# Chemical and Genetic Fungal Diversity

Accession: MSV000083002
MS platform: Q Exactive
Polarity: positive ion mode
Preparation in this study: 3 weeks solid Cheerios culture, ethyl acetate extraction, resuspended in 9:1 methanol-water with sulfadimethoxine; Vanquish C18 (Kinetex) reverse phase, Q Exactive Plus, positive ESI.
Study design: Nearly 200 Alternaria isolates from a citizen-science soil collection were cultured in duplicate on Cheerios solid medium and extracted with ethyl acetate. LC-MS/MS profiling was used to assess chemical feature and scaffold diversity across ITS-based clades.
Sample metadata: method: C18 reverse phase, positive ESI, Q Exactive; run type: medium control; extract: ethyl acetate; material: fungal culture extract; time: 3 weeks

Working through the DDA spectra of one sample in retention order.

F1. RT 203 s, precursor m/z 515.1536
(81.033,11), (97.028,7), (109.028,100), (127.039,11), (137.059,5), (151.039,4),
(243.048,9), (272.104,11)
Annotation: Precursor ion composition C26H27O11+; no structure assigned.
Fragment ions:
  m/z 81.033 C5H5O+
  m/z 97.028 C5H5O2+
  m/z 109.028 C6H5O2+
  m/z 127.039 C6H7O3+
  m/z 137.059 C8H9O2+
  m/z 151.039 C8H7O3+
  m/z 272.104 C16H16O4+•

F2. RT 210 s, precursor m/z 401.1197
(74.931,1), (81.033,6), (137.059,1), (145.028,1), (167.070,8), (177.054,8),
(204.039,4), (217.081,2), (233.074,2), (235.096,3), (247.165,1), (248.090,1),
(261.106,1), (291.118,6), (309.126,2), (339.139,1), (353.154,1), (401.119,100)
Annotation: Ion C19H22NaO8+, likely [M+Na]+ of C19H22O8; structure open.
Possible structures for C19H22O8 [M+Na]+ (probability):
  COc1cc(C(O)C(CO)Oc2c(OC)cc(C=O)cc2OC)ccc1O (0.11)
  COC(=O)c1ccc(OC(CO)C(O)c2ccc(O)c(OC)c2)c(OC)c1 (0.09)
  something else (0.80)
Fragment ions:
  m/z 81.033 C5H5O+
  m/z 137.059 C8H9O2+
  m/z 145.028 C9H5O2+
  m/z 167.070 C9H11O3+
  m/z 177.054 C10H9O3+
  m/z 204.039 C9H9NaO4+•
  m/z 235.096 C13H15O4+
  m/z 401.119 precursor

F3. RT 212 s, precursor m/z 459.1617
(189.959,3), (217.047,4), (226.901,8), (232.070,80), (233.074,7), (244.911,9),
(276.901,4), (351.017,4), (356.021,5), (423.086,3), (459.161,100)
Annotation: Ion C22H28NaO9+, likely [M+Na]+ of C22H28O9; structure open.
Possible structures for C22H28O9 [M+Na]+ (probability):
  COc1cc(C(O)C(CO)Oc2c(OC)cc(C=CCO)cc2OC)cc(OC)c1O (0.48)
  something else (0.52)
Fragment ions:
  m/z 217.047 C10H10NaO4+
  m/z 232.070 C11H13NaO4+•
  m/z 459.161 precursor

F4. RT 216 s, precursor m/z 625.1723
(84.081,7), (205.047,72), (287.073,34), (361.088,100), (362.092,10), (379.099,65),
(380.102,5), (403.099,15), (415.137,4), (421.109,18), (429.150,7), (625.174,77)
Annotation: Ion C26H34NaO16+, likely [M+Na]+ of C26H34O16; structure open.
Fragment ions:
  m/z 205.047 C9H10NaO4+
  m/z 287.073 C10H16NaO8+
  m/z 361.088 C16H18NaO8+
  m/z 379.099 C16H20NaO9+
  m/z 403.099 C18H20NaO9+
  m/z 421.109 C18H22NaO10+
  m/z 429.150 C21H26NaO8+
  m/z 625.174 precursor

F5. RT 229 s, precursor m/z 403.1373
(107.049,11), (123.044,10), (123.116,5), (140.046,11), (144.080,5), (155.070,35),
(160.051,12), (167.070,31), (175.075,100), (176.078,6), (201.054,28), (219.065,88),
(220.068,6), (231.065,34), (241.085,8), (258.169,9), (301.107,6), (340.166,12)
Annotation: Ion C21H23O8+, likely [M+H]+ of C21H22O8; structure open.
Fragment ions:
  m/z 107.049 C7H7O+
  m/z 123.044 C7H7O2+
  m/z 123.116 C9H15+
  m/z 140.046 C7H8O3+•
  m/z 155.070 C8H11O3+
  m/z 160.051 C10H8O2+•
  m/z 167.070 C9H11O3+
  m/z 175.075 C11H11O2+
  m/z 201.054 C12H9O3+
  m/z 219.065 C12H11O4+
  m/z 231.065 C13H11O4+
  m/z 241.085 C15H13O3+
  m/z 301.107 C17H17O5+

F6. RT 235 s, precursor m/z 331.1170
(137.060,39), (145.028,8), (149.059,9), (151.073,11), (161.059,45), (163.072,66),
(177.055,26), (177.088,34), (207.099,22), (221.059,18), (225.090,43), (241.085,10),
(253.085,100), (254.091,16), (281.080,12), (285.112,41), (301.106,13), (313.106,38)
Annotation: Ion C18H19O6+, likely [M+H]+ of C18H18O6; structure open.
Possible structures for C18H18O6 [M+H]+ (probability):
  Ficusal, COc1cc(C2Oc3c(OC)cc(C=O)cc3C2CO)ccc1O (0.34)
  COc1cc(O)cc(C2Oc3c(OC)cc(C=O)cc3C2CO)c1 (0.05)
  3,4-bis(4-hydroxy-3-methoxyphenyl)oxolan-2-one, COc1cc(C2COC(=O)C2c2ccc(O)c(OC)c2)ccc1O (0.05)
  something else (0.56)
Fragment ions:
  m/z 137.060 C8H9O2+
  m/z 145.028 C9H5O2+
  m/z 149.059 C9H9O2+
  m/z 161.059 C10H9O2+
  m/z 177.055 C10H9O3+
  m/z 221.059 C15H9O2+
  m/z 225.090 C15H13O2+
  m/z 241.085 C15H13O3+ loss of C3H6O3
  m/z 253.085 C16H13O3+ loss of C2H6O3
  m/z 281.080 C17H13O4+ loss of CH6O2
  m/z 285.112 C17H17O4+ loss of CH2O2
  m/z 301.106 C17H17O5+ loss of CH2O
  m/z 313.106 C18H17O5+ loss of H2O

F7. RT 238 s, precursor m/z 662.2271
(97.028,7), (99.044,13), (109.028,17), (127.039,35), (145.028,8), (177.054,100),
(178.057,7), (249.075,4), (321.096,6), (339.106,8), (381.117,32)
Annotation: Ion C28H40NO17+, likely [M+NH4]+ of C28H36O17; structure open. Likely class: Carboxylic acids and derivatives.
Fragment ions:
  m/z 97.028 C5H5O2+
  m/z 99.044 C5H7O2+
  m/z 109.028 C6H5O2+
  m/z 127.039 C6H7O3+
  m/z 145.028 C9H5O2+
  m/z 177.054 C10H9O3+
  m/z 249.075 C13H13O5+
  m/z 321.096 C16H17O7+
  m/z 339.106 C16H19O8+
  m/z 381.117 C18H21O9+

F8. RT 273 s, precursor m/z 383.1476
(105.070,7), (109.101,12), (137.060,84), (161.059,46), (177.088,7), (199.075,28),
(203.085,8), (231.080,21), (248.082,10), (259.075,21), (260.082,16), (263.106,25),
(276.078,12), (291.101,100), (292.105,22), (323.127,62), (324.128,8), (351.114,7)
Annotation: Composition C22H23O6+; not identified further.
Fragment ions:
  m/z 105.070 C8H9+
  m/z 109.101 C8H13+
  m/z 137.060 C8H9O2+
  m/z 161.059 C10H9O2+
  m/z 199.075 C13H11O2+
  m/z 203.085 C16H11+
  m/z 231.080 C17H11O+
  m/z 260.082 C18H12O2+•
  m/z 263.106 C18H15O2+
  m/z 276.078 C18H12O3+•
  m/z 291.101 C19H15O3+ loss of C3H8O3
  m/z 323.127 C20H19O4+ loss of C2H4O2

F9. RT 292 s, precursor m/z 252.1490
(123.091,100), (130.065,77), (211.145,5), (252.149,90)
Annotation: Ion C16H18N3+, likely [M+H]+ of C16H17N3; structure open. Likely class: Indoles and derivatives.
Fragment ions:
  m/z 123.091 C7H11N2+
  m/z 130.065 C9H8N+
  m/z 252.149 precursor

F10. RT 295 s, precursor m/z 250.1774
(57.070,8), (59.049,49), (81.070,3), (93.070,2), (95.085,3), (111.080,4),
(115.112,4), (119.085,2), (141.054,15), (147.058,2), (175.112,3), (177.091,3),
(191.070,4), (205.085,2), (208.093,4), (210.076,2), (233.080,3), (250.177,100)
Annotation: Composition C13H25NNaO2+; not identified further. Another ion of the same compound would help confirm this.
Fragment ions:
  m/z 57.070 C4H9+
  m/z 59.049 C3H7O+
  m/z 81.070 C6H9+
  m/z 93.070 C7H9+
  m/z 95.085 C7H11+
  m/z 111.080 C7H11O+
  m/z 115.112 C7H15O+
  m/z 119.085 C9H11+
  m/z 250.177 precursor

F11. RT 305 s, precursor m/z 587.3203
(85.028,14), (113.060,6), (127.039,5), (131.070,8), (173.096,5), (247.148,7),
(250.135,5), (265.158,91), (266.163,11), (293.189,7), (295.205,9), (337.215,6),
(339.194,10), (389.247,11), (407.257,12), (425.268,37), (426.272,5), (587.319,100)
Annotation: Composition C33H47O9+; not identified further.
Fragment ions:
  m/z 85.028 C4H5O2+
  m/z 113.060 C6H9O2+
  m/z 127.039 C6H7O3+
  m/z 131.070 C6H11O3+
  m/z 173.096 C12H13O+
  m/z 247.148 C19H19+
  m/z 265.158 C19H21O+
  m/z 293.189 C21H25O+
  m/z 295.205 C21H27O+
  m/z 337.215 C23H29O2+
  m/z 339.194 C22H27O3+
  m/z 389.247 C27H33O2+
  m/z 407.257 C27H35O3+
  m/z 425.268 C27H37O4+
  m/z 587.319 precursor

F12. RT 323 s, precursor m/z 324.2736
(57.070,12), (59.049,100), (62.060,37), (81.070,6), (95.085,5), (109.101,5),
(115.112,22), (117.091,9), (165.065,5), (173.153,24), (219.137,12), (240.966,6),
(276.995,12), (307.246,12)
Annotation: Composition C16H38NO5+; not identified further. Likely class: Organooxygen compounds.
Fragment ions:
  m/z 57.070 C4H9+
  m/z 59.049 C3H7O+
  m/z 81.070 C6H9+
  m/z 95.085 C7H11+
  m/z 109.101 C8H13+
  m/z 115.112 C7H15O+
  m/z 117.091 C6H13O2+
  m/z 173.153 C10H21O2+

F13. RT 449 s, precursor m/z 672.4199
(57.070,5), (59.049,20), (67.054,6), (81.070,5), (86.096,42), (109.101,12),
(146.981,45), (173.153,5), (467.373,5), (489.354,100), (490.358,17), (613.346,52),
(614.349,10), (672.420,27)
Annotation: Lipid PC 25:1;O (C33H64NO9P, [M+Na]+); chains and positions are not fixed.
Fragment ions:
  m/z 57.070 C4H9+
  m/z 59.049 C3H7O+
  m/z 67.054 C5H7+
  m/z 81.070 C6H9+
  m/z 86.096 C5H12N+
  m/z 109.101 C8H13+
  m/z 146.981 C2H5NaO4P+
  m/z 173.153 C10H21O2+
  m/z 467.373 C28H51O5+
  m/z 489.354 C28H50NaO5+
  m/z 613.346 C30H55NaO9P+ loss of C3H9N
  m/z 672.420 precursor

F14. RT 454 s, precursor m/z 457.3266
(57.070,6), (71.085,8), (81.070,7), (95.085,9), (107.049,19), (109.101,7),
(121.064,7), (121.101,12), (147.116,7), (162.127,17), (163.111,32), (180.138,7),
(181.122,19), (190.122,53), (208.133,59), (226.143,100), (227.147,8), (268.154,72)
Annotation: Best formula C24H44N2O6 as [M+H]+; not identified further.
Fragment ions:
  m/z 57.070 C4H9+
  m/z 71.085 C5H11+
  m/z 81.070 C6H9+
  m/z 95.085 C7H11+
  m/z 107.049 C7H7O+
  m/z 109.101 C8H13+
  m/z 121.064 C8H9O+
  m/z 121.101 C9H13+
  m/z 147.116 C11H15+
  m/z 162.127 C11H16N+
  m/z 163.111 C11H15O+
  m/z 180.138 C11H18NO+
  m/z 181.122 C11H17O2+
  m/z 190.122 C12H16NO+
  m/z 208.133 C12H18NO2+
  m/z 226.143 C12H20NO3+
  m/z 268.154 C14H22NO4+

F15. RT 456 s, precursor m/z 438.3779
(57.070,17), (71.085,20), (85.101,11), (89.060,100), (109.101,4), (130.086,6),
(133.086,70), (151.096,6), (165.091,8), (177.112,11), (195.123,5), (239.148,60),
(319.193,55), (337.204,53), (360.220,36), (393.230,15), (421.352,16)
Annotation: Ion C23H52NO6+, likely [M+NH4]+ of C23H48O6; structure open. Likely class: Organooxygen compounds.
Possible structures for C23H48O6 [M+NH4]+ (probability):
  2-[2-[2-[2-(2-tridecoxyethoxy)ethoxy]ethoxy]ethoxy]ethanol, CCCCCCCCCCCCCOCCOCCOCCOCCOCCO (0.14)
  CCCCCCCCCCCC(C)OCCOCCOCCOCCOCCO (in silico) (0.09)
  CCCCCCCC(CCCCC)OCCOCCOCCOCCOCCO (0.03)
  something else (0.74)
Fragment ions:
  m/z 57.070 C4H9+
  m/z 71.085 C5H11+
  m/z 85.101 C6H13+
  m/z 109.101 C8H13+
  m/z 151.096 C6H15O4+
  m/z 165.091 C10H13O2+
  m/z 195.123 C8H19O5+
  m/z 239.148 C10H23O6+
  m/z 421.352 C23H49O6+ loss of NH3

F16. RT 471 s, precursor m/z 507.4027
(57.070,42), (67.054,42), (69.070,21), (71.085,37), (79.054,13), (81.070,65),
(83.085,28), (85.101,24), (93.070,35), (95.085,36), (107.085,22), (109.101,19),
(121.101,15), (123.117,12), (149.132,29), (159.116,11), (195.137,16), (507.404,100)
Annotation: Composition C31H55O5+; not identified further.
Fragment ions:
  m/z 57.070 C4H9+
  m/z 67.054 C5H7+
  m/z 69.070 C5H9+
  m/z 71.085 C5H11+
  m/z 79.054 C6H7+
  m/z 81.070 C6H9+
  m/z 83.085 C6H11+
  m/z 85.101 C6H13+
  m/z 93.070 C7H9+
  m/z 95.085 C7H11+
  m/z 107.085 C8H11+
  m/z 109.101 C8H13+
  m/z 121.101 C9H13+
  m/z 123.117 C9H15+
  m/z 149.132 C11H17+
  m/z 159.116 C12H15+
  m/z 195.137 C12H19O2+
  m/z 507.404 precursor

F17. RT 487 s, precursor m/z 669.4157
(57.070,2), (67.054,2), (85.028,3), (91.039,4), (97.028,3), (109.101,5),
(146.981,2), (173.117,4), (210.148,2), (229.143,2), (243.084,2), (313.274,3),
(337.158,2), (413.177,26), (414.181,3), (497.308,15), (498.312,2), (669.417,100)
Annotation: Ion C34H62NaO11+, likely [M+Na]+ of C34H62O11; structure open.
Fragment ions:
  m/z 57.070 C4H9+
  m/z 67.054 C5H7+
  m/z 85.028 C4H5O2+
  m/z 91.039 C3H7O3+
  m/z 97.028 C5H5O2+
  m/z 109.101 C8H13+
  m/z 173.117 C9H17O3+
  m/z 229.143 C12H21O4+
  m/z 243.084 C9H16NaO6+
  m/z 313.274 C19H37O3+
  m/z 413.177 C18H30NaO9+
  m/z 497.308 C25H46NaO8+
  m/z 669.417 precursor

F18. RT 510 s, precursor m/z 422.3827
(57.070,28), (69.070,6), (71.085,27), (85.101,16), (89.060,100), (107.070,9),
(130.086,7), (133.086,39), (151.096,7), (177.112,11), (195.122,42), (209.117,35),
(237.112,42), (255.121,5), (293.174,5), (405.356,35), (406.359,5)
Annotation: Ion C23H52NO5+, likely [M+NH4]+ of C23H48O5; structure open.
Possible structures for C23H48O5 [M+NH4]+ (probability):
  2-[2-[2-(2-pentadecoxyethoxy)ethoxy]ethoxy]ethanol, CCCCCCCCCCCCCCCOCCOCCOCCOCCO (0.44)
  something else (0.56)
Fragment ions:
  m/z 57.070 C4H9+
  m/z 69.070 C5H9+
  m/z 71.085 C5H11+
  m/z 85.101 C6H13+
  m/z 107.070 C4H11O3+
  m/z 151.096 C6H15O4+
  m/z 195.122 C8H19O5+
  m/z 405.356 C23H49O5+ loss of NH3

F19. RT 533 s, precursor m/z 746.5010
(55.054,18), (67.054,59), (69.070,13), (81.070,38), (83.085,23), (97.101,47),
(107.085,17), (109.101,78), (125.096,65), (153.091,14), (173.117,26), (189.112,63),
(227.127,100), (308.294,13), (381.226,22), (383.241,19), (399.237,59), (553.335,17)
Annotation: Ion C39H72NO12+, likely [M+NH4]+ of C39H68O12; structure open.
Fragment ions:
  m/z 55.054 C4H7+
  m/z 67.054 C5H7+
  m/z 69.070 C5H9+
  m/z 81.070 C6H9+
  m/z 83.085 C6H11+
  m/z 97.101 C7H13+
  m/z 107.085 C8H11+
  m/z 109.101 C8H13+
  m/z 125.096 C8H13O+
  m/z 153.091 C9H13O2+
  m/z 173.117 C9H17O3+
  m/z 189.112 C9H17O4+
  m/z 227.127 C12H19O4+
  m/z 308.294 C20H38NO+
  m/z 381.226 C21H33O6+
  m/z 383.241 C21H35O6+
  m/z 399.237 C21H35O7+

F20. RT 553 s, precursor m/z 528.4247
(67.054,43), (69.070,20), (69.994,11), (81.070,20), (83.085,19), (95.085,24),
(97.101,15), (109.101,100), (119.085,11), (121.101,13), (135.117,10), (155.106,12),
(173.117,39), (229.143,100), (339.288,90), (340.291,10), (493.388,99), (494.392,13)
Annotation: Composition C30H58NO6+; not identified further. Likely class: Glycerolipids.
Fragment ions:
  m/z 67.054 C5H7+
  m/z 69.070 C5H9+
  m/z 81.070 C6H9+
  m/z 83.085 C6H11+
  m/z 95.085 C7H11+
  m/z 97.101 C7H13+
  m/z 109.101 C8H13+
  m/z 119.085 C9H11+
  m/z 121.101 C9H13+
  m/z 135.117 C10H15+
  m/z 155.106 C9H15O2+
  m/z 173.117 C9H17O3+
  m/z 229.143 C12H21O4+
  m/z 339.288 C21H39O3+
  m/z 493.388 C30H53O5+ loss of H2O + NH3

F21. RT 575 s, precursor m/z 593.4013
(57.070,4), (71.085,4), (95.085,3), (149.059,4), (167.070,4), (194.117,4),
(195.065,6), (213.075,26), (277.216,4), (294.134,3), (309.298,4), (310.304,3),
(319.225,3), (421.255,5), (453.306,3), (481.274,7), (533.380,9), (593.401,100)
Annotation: Ion C32H58NaO8+, likely [M+Na]+ of C32H58O8; structure open.
Possible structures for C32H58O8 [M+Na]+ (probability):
  tris(2-ethylhexyl) 2-acetyloxypropane-1,2,3-tricarboxylate, CCCCC(CC)COC(=O)CC(CC(=O)OCC(CC)CCCC)(OC(C)=O)C(=O)OCC(CC)CCCC (0.27)
  CC(=O)OC(CC(=O)OCCCCCC(C)C)(CC(=O)OCCCCCC(C)C)C(=O)OCCCCCC(C)C (0.10)
  something else (0.63)
Fragment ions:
  m/z 57.070 C4H9+
  m/z 71.085 C5H11+
  m/z 95.085 C7H11+
  m/z 149.059 C9H9O2+
  m/z 167.070 C9H11O3+
  m/z 195.065 C10H11O4+
  m/z 213.075 C10H13O5+
  m/z 277.216 C18H29O2+
  m/z 319.225 C20H31O3+
  m/z 421.255 C22H38NaO6+
  m/z 533.380 C30H54NaO6+ loss of C2H4O2
  m/z 593.401 precursor

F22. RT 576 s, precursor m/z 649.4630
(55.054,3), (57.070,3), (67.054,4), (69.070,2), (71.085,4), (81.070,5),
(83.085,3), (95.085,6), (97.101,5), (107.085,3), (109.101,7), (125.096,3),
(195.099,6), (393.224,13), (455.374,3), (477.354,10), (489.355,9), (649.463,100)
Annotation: Ion C36H66NaO8+, likely [M+Na]+ of C36H66O8; structure open.
Fragment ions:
  m/z 55.054 C4H7+
  m/z 57.070 C4H9+
  m/z 67.054 C5H7+
  m/z 69.070 C5H9+
  m/z 71.085 C5H11+
  m/z 81.070 C6H9+
  m/z 83.085 C6H11+
  m/z 95.085 C7H11+
  m/z 97.101 C7H13+
  m/z 107.085 C8H11+
  m/z 109.101 C8H13+
  m/z 125.096 C8H13O+
  m/z 195.099 C9H16NaO3+
  m/z 393.224 C20H34NaO6+
  m/z 455.374 C27H51O5+
  m/z 477.354 C27H50NaO5+
  m/z 489.355 C28H50NaO5+
  m/z 649.463 precursor

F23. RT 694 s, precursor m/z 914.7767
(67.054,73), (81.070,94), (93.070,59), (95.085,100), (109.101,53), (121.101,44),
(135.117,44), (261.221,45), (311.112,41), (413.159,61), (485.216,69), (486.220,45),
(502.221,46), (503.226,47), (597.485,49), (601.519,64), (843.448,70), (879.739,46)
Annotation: Composition C57H104NO7+; not identified further.
Fragment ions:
  m/z 67.054 C5H7+
  m/z 81.070 C6H9+
  m/z 93.070 C7H9+
  m/z 95.085 C7H11+
  m/z 109.101 C8H13+
  m/z 121.101 C9H13+
  m/z 135.117 C10H15+
  m/z 261.221 C18H29O+
  m/z 311.112 C15H19O7+
  m/z 597.485 C39H65O4+
  m/z 601.519 C39H69O4+
